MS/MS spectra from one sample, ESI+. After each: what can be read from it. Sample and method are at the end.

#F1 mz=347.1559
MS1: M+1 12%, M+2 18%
m/z 70.0288 48 C3H4NO+, 70.0652 5 C4H8N+, 72.0808 32 C4H10N+, 83.0608 5 C4H7N2+, 84.0448 16 C4H6NO+, 87.0557 20 C3H7N2O+, 88.0397 6 C3H6NO2+, 90.0552 12 C3H8NO2+, 115.0502 27 C4H7N2O2+, 118.0859 6 C5H12NO2+, 129.0655 8 C5H9N2O2+, 133.0605 7 C4H9N2O3+, 139.0501 5 C6H7N2O2+, 141.1023 24 C7H13N2O+, 152.0705 18 C8H10NO2+, 157.0609 28 C6H9N2O3+, 169.0975 18 C8H13N2O2+, 173.0921 6 C7H13N2O3+, 184.0722 12 C7H10N3O3+, 185.0558 47 C7H9N2O4+, 198.0761 12 C9H12NO4+, 202.0822 7 C7H12N3O4+, 212.0670 9 C8H10N3O4+, 212.1027 10 C9H14N3O3+, 215.1020 10 C9H15N2O4+, 230.0774 100 C8H12N3O5+, 231.0608 12 C8H11N2O6+, 232.1283 9, 241.0826 13 C10H13N2O5+, 248.0888 5 C8H14N3O6+, 266.1136 30 C12H16N3O4+, 284.1240 51 C12H18N3O5+, 312.1192 34 C13H18N3O6+, 329.1453 32 C13H21N4O6+, 330.1294 20 C13H20N3O7+, 347.1570 23 C13H23N4O7+ (precursor)
Interpretation: Likely formula C13H22N4O7 ([M+H]+, ion C13H23N4O7+). Observed at 8.3 min. Collision energy 30.

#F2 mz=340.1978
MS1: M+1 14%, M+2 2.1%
m/z 86.0969 20 C5H12N+, 110.0712 35 C5H8N3+, 156.0768 100 C6H10N3O2+, 157.1337 13 C8H17N2O+, 269.1608 3, 340.1978 42 C15H26N5O4+ (precursor)
Interpretation: Likely formula C15H25N5O4 ([M+H]+, ion C15H26N5O4+). Class: Polypeptides. Observed at 8.4 min. Collision energy 30.
Candidates for C15H25N5O4 [M+H]+, with the chance of each: CCC(C)C(NC(=O)C(C)N)C(=O)NC(Cc1cnc[nH]1)C(=O)O (0.46); CC(C)CC(NC(=O)C(C)N)C(=O)NC(Cc1cnc[nH]1)C(=O)O (0.05); none of these (0.49)

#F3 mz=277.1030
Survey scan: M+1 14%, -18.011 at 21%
m/z 84.0449 100 C4H6NO+, 102.0551 18 C4H8NO2+, 130.0500 41 C5H8NO3+, 148.0605 29 C5H10NO4+, 167.0817 3, 195.0767 7 C9H11N2O3+, 213.0871 10 C9H13N2O4+, 223.0708 3, 241.0820 61 C10H13N2O5+, 259.0926 84 C10H15N2O6+
Interpretation: Likely formula C10H16N2O7 ([M+H]+, ion C10H17N2O7+). Class: Carboxylic acids and derivatives. Observed at 8.4 min. Collision energy 30.
Candidates for C10H16N2O7 [M+H]+, with the chance of each: Glu-glu, NC(CCC(=O)O)C(=O)NC(CCC(=O)O)C(=O)O (0.19); .gamma.-Glutamyl-L-glutamic Acid, NC(CCC(=O)NC(CCC(=O)O)C(=O)O)C(=O)O (0.04); none of these (0.77)

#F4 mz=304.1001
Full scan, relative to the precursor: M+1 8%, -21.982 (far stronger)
m/z 70.0652 2 C4H8N+, 84.0811 2 C5H10N+, 86.0969 5 C5H12N+, 113.0209 1 C3H6NaO3+, 116.0706 1 C5H10NO2+, 129.1025 1, 140.0318 1 C4H7NNaO3+, 142.0476 4 C4H9NNaO3+, 143.0317 6 C4H8NaO4+, 145.0609 1, 167.0309 1 C6H8NaO4+, 184.0580 7 C6H11NNaO4+, 188.0679 1, 189.1230 3, 191.0661 3, 199.1078 1, 201.0600 2 C5H13O8+, 203.1037 1, 206.0788 3, 214.0692 2 C7H13NNaO5+, 224.0522 1, 224.0903 3 C9H15NNaO4+, 242.0644 1 C8H13NNaO6+, 242.0996 1 C9H17NNaO5+, 244.1738 2, 245.1758 6, 260.0743 3 C8H15NNaO7+, 260.1108 1 C9H19NNaO6+, 268.0792 2, 286.0899 6 C10H17NNaO7+, 286.1420 1, 304.1003 100 C10H19NNaO8+ (precursor)
Interpretation: Likely formula C10H19NO8 ([M+Na]+, ion C10H19NNaO8+). Observed at 8.4 min. Collision energy 30.
Candidates for C10H19NO8 [M+Na]+, with the chance of each: CC(O)C(NC(C=O)C(O)C(O)C(O)CO)C(=O)O (in silico) (0.12); CC(O)C(NCC1(O)OCC(O)C(O)C1O)C(=O)O (0.05); none of these (0.83)

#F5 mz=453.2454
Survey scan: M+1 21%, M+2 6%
m/z 70.0652 11 C4H8N+, 86.0967 5 C5H12N+, 110.0712 53 C5H8N3+, 138.0662 6 C6H8N3O+, 178.1340 21 C10H16N3+, 203.1026 14 C8H15N2O4+, 206.1295 5 C11H16N3O+, 223.1555 51 C11H19N4O+, 225.0984 5 C9H13N4O3+, 251.1503 100 C12H19N4O2+, 338.1816 7 C15H24N5O4+, 453.2454 31 C20H33N6O6+ (precursor)
Interpretation: Likely formula C20H32N6O6 ([M+H]+, ion C20H33N6O6+). Class: Polypeptides. Observed at 8.4 min. Collision energy 30.

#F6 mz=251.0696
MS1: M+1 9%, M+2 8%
m/z 76.0215 11 C2H6NS+, 84.0449 69 C4H6NO+, 84.0812 3, 86.9902 3, 102.0548 5 C4H8NO2+, 105.0004 7 C3H5O2S+, 122.0270 100 C3H8NO2S+, 130.0499 58 C5H8NO3+, 142.0322 11 C6H8NOS+, 148.1120 7, 188.0378 19 C7H10NO3S+, 192.1019 5, 205.0636 3, 233.1033 4, 234.0433 23 C8H12NO5S+, 234.0975 8, 251.0699 47 C8H15N2O5S+ (precursor)
Interpretation: Likely formula C8H14N2O5S ([M+H]+, ion C8H15N2O5S+). Class: Carboxylic acids and derivatives. Observed at 8.4 min. Collision energy 30.
Candidates for C8H14N2O5S [M+H]+, with the chance of each: gamma-Glutamylcysteine, NC(CCC(=O)NC(CS)C(=O)O)C(=O)O (0.30); none of these (0.70)

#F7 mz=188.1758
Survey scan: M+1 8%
m/z 72.0808 100 C4H10N+ (piece *CCCCN), 100.0758 73 C5H10NO+ (piece *CCCNC(C)=O), 117.1022 13 C5H13N2O+ (piece *NCCCNC(C)=O), 171.1492 33 C9H19N2O+, 188.1758 31 C9H22N3O+ (precursor)
Interpretation: [M+H]+, C9H21N3O, CC(=O)NCCCNCCCCN, N1-Acetylspermidine [level 2]. Compound class: Organic acids and derivatives > Carboximidic acids and derivatives. Observed at 8.4 min. Collision energy 30.

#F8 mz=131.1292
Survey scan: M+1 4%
m/z 60.0559 40, 72.0808 100 C4H10N+ (piece *CCCCN), 97.0762 5, 114.1026 24 C5H12N3+, 131.1291 11 C5H15N4+ (precursor)
Interpretation: Best structure, with high confidence: Agmatine, N=C(N)NCCCCN (C5H14N4, [M+H]+). Class: Organonitrogen compounds. Observed at 8.4 min. Collision energy 30.
Candidates for C5H14N4 [M+H]+, with the chance of each: Agmatine, N=C(N)NCCCCN (0.95); none of these (0.05)

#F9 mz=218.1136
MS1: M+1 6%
m/z 84.0449 13 C4H6NO+, 86.0605 5, 89.0714 16 C3H9N2O+, 101.0709 5 C4H9N2O+, 130.0500 72 C5H8NO3+ (piece *C(CCC(N)=O)C(=O)O), 147.0765 100 C5H11N2O3+, 166.0506 4, 183.0766 6 C8H11N2O3+, 184.0606 19, 200.1038 3, 201.0871 26 C8H13N2O4+, 218.1144 25 C8H16N3O4+ (precursor)
Interpretation: C8H15N3O4, seen as [M+H]+. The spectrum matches Alanyl-l-glutamine, C(CCC(N)=O)(NC(=O)C(C)N)C(=O)O (MSI level 2). Compound class: Organic acids and derivatives / Carboxylic acids and derivatives. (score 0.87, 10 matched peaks). Observed at 8.4 min. Collision energy 30.

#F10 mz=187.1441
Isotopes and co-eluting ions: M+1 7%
m/z 58.0654 10 C3H8N+, 70.0652 8 C4H8N+, 72.0807 2, 76.0394 12 C2H6NO2+, 84.0448 47 C4H6NO+, 84.0812 44 C5H10N+, 100.0755 2, 127.1229 36 C7H15N2+, 130.0862 8 C6H12NO2+, 141.0656 2, 142.0863 11 C7H12NO2+, 170.1176 46 C9H16NO2+, 187.1441 100 C9H19N2O2+ (precursor)
Interpretation: Ion formula C9H19N2O2+; adduct and structure open. Observed at 8.4 min. Collision energy 30.

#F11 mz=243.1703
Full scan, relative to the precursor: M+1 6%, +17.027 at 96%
m/z 58.0654 1 C3H8N+, 60.0810 6 C3H10N+, 74.0237 1 C2H4NO2+, 84.0812 3 C5H10N+, 85.0653 1 C5H9O+, 95.0857 1 C7H11+, 100.0394 1 C4H6NO2+, 110.0965 1 C7H12N+, 128.0706 1 C6H10NO2+, 138.0914 2 C8H12NO+, 156.1020 2 C8H14NO2+, 184.0969 7 C9H14NO3+, 197.1650 2 C11H21N2O+, 215.1755 2 C11H23N2O2+, 243.1703 100 C12H23N2O3+ (precursor)
Interpretation: Tentative composition C12H23N2O3+. Observed at 8.4 min. Collision energy 30.

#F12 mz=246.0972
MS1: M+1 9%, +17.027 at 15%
m/z 56.0498 10 C3H6N+, 74.0601 7 C3H8NO+, 81.0341 8 C5H5O+, 84.0450 5 C4H6NO+, 84.0815 4 C5H10N+, 85.0289 6 C4H5O2+, 96.0447 4 C5H6NO+, 97.0286 87 C5H5O2+, 99.0442 4 C5H7O2+, 102.0551 24 C4H8NO2+, 110.0601 19 C6H8NO+, 112.0393 15 C5H6NO2+, 112.0757 10 C6H10NO+, 122.0599 5 C7H8NO+, 127.0391 5 C6H7O3+, 136.0760 4 C8H10NO+, 138.0550 16 C7H8NO2+, 140.0708 17 C7H10NO2+, 142.0500 4 C6H8NO3+, 143.0578 26, 152.0707 12 C8H10NO2+, 154.0499 5 C7H8NO3+, 156.0656 29 C7H10NO3+, 158.0812 4 C7H12NO3+, 164.0709 5 C9H10NO2+, 170.0813 17 C8H12NO3+, 182.0813 15 C9H12NO3+, 184.0606 15 C8H10NO4+, 186.0762 29 C8H12NO4+, 198.0762 28 C9H12NO4+, 200.0916 20 C9H14NO4+, 202.0711 19 C8H12NO5+, 210.0759 7 C10H12NO4+, 216.0867 19 C9H14NO5+, 228.0867 20 C10H14NO5+, 246.0970 100 C10H16NO6+ (precursor)
Interpretation: Ion formula C10H16NO6+; adduct and structure open. Class: Carboxylic acids and derivatives. Observed at 8.4 min. Collision energy 30.

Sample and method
MS platform: Thermo Q Exactive HF hybrid Orbitrap
Preparation in this study: Intestinal content lysed in acetonitrile/methanol/ammonium bicarbonate, protein precipitated with methanol, MTBE liquid-liquid extraction, hydrophilic phase analysed by HILIC ( XBridge BEH Amide) on Q Exactive HF, positive mode.
Run type: pooled QC
Sample: material: Feces; chromatography: HILIC; XBridge BEH Amide (100 x 2.1mm,2.5um)
Dataset: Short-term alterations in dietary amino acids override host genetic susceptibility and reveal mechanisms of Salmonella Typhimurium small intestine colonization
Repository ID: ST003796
